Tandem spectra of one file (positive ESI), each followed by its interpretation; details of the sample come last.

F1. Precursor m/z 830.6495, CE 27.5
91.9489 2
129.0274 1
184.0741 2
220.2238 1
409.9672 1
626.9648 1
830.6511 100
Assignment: Unassigned. Retention 13.5 min.

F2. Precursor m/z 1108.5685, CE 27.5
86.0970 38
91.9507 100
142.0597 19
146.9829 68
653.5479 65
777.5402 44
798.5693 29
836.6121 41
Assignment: No confident match or formula. Retention 13.7 min.

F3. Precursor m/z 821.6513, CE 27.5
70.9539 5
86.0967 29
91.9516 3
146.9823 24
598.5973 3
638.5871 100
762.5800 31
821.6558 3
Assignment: Likely formula C46H91N2O6P ([M+Na]+, ion C46H91N2NaO6P+). Likely class: Sphingolipids. Retention 13.8 min.
Annotated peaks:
- 86.0967 C5H12N+
- 146.9823 C2H5NaO4P+
- 762.5800 C43H82NNaO6P+ (loss of C3H9N)
- 821.6558 C46H91N2NaO6P+ (precursor)

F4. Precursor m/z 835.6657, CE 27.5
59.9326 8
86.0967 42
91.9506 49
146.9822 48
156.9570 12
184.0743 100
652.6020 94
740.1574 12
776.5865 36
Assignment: The ion is C47H93N2NaO6P+. Likely class: Sphingolipids. Retention 13.8 min.
Annotated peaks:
- 86.0967 C5H12N+
- 146.9822 C2H5NaO4P+
- 156.9570 C4NO4P+•

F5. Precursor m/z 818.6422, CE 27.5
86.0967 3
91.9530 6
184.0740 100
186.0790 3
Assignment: The ion is C47H90NNaO6P+. Another ion of the same compound would help confirm this. Retention 13.9 min.

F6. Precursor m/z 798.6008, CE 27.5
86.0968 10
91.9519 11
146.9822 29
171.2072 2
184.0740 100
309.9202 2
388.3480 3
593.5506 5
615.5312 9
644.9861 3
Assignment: Likely formula C45H84NO8P ([M+H]+, ion C45H85NO8P+). Likely class: Glycerophospholipids. Retention 14.0 min.
Annotated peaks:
- 86.0968 C5H12N+
- 184.0740 C5H15NO4P+
- 593.5506 C38H73O4+

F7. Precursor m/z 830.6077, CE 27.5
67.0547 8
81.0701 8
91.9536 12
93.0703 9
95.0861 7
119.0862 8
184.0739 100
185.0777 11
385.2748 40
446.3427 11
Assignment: The ion is C49H85NO7P+. Likely class: Glycerophospholipids. Retention 14.1 min.
Annotated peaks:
- 67.0547 C5H7+
- 81.0701 C6H9+
- 93.0703 C7H9+
- 95.0861 C7H11+
- 119.0862 C9H11+
- 184.0739 C5H15NO4P+

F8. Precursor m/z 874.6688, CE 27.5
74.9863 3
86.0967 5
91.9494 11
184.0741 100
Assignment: Lipid PC O-44:7 (C52H92NO7P, [M+H]+); chains and positions are not fixed. Retention 14.3 min.
Annotated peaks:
- 86.0967 C5H12N+
- 184.0741 C5H15NO4P+

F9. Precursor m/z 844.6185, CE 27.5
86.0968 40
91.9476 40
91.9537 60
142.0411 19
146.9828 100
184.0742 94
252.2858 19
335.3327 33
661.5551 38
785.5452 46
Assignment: The ion is C48H88NNaO7P+. Likely class: Glycerophospholipids. Retention 14.3 min.
Annotated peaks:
- 86.0968 C5H12N+
- 146.9828 C2H5NaO4P+
- 335.3327 C23H43O+
- 785.5452 C45H79NaO7P+ (loss of C3H9N)

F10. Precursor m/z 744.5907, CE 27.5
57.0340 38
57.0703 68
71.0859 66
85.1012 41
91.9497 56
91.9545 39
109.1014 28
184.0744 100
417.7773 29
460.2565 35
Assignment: ether phosphatidylcholine; PC O-34:2; C42H82NO7P; [M+H]+. Only the total of carbons and double bonds is known. Retention 14.4 min.
Annotated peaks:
- 57.0340 C3H5O+
- 57.0703 C4H9+
- 71.0859 C5H11+
- 85.1012 C6H13+
- 109.1014 C8H13+
- 184.0744 C5H15NO4P+
- 460.2565 C23H41O7P+•

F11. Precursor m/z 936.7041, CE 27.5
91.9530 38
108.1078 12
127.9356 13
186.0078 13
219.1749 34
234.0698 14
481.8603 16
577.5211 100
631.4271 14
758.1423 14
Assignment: No annotation. Retention 14.4 min.

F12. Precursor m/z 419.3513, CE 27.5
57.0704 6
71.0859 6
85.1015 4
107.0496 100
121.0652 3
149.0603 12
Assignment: The ion is C27H47O3+. Likely class: Fatty Acyls. Retention 14.5 min.
Annotated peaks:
- 57.0704 C4H9+
- 71.0859 C5H11+
- 107.0496 C7H7O+
- 149.0603 C9H9O2+

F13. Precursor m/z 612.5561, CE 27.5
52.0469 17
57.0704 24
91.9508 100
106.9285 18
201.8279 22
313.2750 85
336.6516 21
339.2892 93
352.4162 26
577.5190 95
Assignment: diacylglycerol; DG 16:0_18:1; C37H70O5; [M+NH4]+. Retention 14.6 min.
Annotated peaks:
- 57.0704 C4H9+
- 313.2750 C19H37O3+
- 339.2892 C21H39O3+
- 577.5190 C37H69O4+ (loss of H2O + NH3)

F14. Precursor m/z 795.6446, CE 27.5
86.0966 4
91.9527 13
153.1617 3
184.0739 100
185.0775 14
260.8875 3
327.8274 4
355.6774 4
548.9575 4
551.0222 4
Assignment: No confident match or formula. Retention 14.7 min.

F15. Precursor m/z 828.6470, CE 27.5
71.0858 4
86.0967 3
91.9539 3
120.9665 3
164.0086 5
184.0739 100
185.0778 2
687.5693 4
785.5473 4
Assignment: The ion is C47H91NO8P+. Likely class: Glycerophospholipids. Retention 14.7 min.
Annotated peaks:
- 184.0739 C5H15NO4P+
- 687.5693 C40H80O6P+ (loss of C7H11NO2)

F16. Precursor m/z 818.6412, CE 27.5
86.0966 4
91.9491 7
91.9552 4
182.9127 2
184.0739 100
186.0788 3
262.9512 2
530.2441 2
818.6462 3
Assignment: The ion is C47H90NNaO6P+. Another ion of the same compound would help confirm this. Retention 14.7 min.

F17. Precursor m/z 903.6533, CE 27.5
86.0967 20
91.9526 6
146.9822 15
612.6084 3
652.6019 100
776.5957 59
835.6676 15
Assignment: No annotation. Retention 14.7 min.

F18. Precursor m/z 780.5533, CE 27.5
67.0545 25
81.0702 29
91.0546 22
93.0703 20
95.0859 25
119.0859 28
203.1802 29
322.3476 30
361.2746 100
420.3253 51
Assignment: The ion is C44H79NO8P+. Likely class: Glycerophospholipids. Retention 14.7 min.
Annotated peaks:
- 67.0545 C5H7+
- 81.0702 C6H9+
- 91.0546 C7H7+
- 93.0703 C7H9+
- 95.0859 C7H11+
- 119.0859 C9H11+
- 203.1802 C15H23+
- 322.3476 C22H44N+
- 361.2746 C23H37O3+

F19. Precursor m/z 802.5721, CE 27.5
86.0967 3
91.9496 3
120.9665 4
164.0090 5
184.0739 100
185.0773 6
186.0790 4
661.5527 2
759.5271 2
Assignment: The ion is C45H82NNaO7P+. Another ion of the same compound would help confirm this. Retention 14.8 min.
Annotated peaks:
- 164.0090 C2H8NNaO4P+

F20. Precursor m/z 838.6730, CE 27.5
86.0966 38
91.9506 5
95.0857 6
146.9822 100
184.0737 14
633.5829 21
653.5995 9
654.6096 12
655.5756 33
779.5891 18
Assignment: The ion is C46H94N3NaO6P+. Another ion of the same compound would help confirm this. Retention 15.0 min.
Annotated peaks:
- 86.0966 C5H12N+
- 95.0857 C7H11+
- 146.9822 C2H5NaO4P+

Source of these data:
Organism: Mus musculus
MS platform: Thermo Q Exactive Orbitrap
Medium: control diet
Treatment: dimethyl fumarate
Material: blood plasma
This injection: sample source: Plasma; diet: ctrl; chromatography: Reversed phase; Thermo Acclaim C30 (150 x 2.1mm,3um)
Dataset: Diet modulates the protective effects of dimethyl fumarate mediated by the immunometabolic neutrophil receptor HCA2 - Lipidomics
